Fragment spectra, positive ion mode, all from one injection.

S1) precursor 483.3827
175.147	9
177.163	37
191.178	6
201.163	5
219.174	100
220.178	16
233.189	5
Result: Main product ions: 219.174 C15H23O+, 177.163 C13H21+, 175.147 C13H19+. The ion is C32H51O3+. Eluted at 514 s.

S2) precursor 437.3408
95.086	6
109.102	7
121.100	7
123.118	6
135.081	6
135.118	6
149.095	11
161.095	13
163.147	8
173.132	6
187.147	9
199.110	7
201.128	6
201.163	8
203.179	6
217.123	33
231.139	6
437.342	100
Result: The ion is C30H45O2+. Eluted at 487 s.

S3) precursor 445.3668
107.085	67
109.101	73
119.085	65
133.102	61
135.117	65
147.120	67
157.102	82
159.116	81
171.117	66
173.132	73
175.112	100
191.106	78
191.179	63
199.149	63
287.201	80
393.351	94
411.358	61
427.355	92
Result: Assigned ions: 427.355 C29H47O2+, 175.112 C12H15O+, 159.116 C12H15+. The ion is C29H49O3+. Eluted at 499 s.

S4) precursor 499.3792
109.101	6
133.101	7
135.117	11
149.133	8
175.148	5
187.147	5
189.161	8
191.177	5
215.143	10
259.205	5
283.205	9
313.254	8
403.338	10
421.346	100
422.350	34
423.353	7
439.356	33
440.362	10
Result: Assigned ions: 439.356 C30H47O2+, 421.346 C30H45O+, 215.143 C15H19O+, 135.117 C10H15+. The ion is C32H51O4+. Eluted at 496 s.

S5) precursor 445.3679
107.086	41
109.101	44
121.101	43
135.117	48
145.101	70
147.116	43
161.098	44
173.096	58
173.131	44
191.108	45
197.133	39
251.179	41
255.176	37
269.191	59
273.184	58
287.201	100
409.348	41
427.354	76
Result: The ion is C29H49O3+. Eluted at 498 s.

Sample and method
Organism or sample type: Atta texana
Acquired on: maXis
This injection: material: fungus garden; setting: fungus garden layer C; extract: dichloromethane-methanol (2:1); method: C18 reversed phase LC, maXis Q-TOF, ESI positive
Dataset: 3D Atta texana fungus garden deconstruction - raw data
Keywords: Atta texana, Fungus-growing Atta texana
